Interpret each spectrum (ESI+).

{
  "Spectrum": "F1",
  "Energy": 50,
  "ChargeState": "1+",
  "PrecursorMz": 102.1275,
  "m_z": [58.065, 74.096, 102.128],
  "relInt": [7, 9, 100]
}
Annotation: Ion C6H16N+, likely [M+H]+ of C6H15N; structure open. Likely class: Organonitrogen compounds. (p = 0.91). RT 13.9 min.
Possible structures for C6H15N [M+H]+ (probability): Triethylamine, CCN(CC)CC, p=49%; something else, p=51%
Fragment ions: m/z 102.128 precursor; m/z 74.096 C4H12N+ (C2H4 lost); m/z 58.065 C3H8N+ (C3H8 lost)

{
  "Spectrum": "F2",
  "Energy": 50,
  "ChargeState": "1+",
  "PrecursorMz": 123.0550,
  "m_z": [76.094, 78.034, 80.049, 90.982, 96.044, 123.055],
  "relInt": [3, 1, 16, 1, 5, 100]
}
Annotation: The ion is C6H7N2O+. May be an in-source fragment. (p = 1.00). RT 14.0 min.
Fragment ions: m/z 123.055 precursor; m/z 96.044 C5H6NO+ (HCN lost); m/z 80.049 C5H6N+ (HNCO lost); m/z 78.034 C5H4N+ (CH3NO lost)

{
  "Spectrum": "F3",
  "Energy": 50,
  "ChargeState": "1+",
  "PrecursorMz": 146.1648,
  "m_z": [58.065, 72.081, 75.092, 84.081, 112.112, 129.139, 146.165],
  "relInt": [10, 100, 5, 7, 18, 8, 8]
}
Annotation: C7H19N3, seen as [M+H]+. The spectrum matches spermidine, NCCCCNCCCN (MSI level 2). Class: Organonitrogen compounds. RT 14.0 min.
Fragment ions: m/z 146.165 precursor; m/z 129.139 C7H17N2+ (NH3 lost); m/z 75.092 C3H11N2+ (C4H9N lost); m/z 72.081 C4H10N+ (C3H10N2 lost); m/z 58.065 C3H8N+ (C4H12N2 lost)

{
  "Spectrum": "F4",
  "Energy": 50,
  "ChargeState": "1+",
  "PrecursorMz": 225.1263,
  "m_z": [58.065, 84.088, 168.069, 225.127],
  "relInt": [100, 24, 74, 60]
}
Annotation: The ion is C8H21N2O3S+. (p = 0.98). RT 14.0 min.
Fragment ions: m/z 225.127 precursor; m/z 168.069 C5H14NO3S+ (C3H7N lost); m/z 58.065 C3H8N+

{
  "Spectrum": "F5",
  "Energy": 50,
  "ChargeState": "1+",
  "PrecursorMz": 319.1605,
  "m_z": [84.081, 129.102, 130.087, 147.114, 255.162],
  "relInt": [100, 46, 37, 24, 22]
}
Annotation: Ion C12H23N4O6+, likely [M+H]+ of C12H22N4O6; structure open. (p = 0.91). RT 14.0 min.
Possible structures for C12H22N4O6 [M+H]+ (probability): aspartylglycyllysine, NCCCCC(NC(=O)CNC(=O)C(N)CC(=O)O)C(=O)O, p=12%; glycylaspartyllysine, NCCCCC(NC(=O)C(CC(=O)O)NC(=O)CN)C(=O)O, p=11%; something else, p=77%
Fragment ions: m/z 130.087 C6H12NO2+; m/z 129.102 C6H13N2O+; m/z 84.081 C5H10N+

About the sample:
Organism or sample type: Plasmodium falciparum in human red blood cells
MS platform: Thermo Orbitrap Exploris 240
Treatment: vehicle (DMSO)
Time: 8 h
Health: infected
Strain: PfD7-GFP
Material: red blood cells
This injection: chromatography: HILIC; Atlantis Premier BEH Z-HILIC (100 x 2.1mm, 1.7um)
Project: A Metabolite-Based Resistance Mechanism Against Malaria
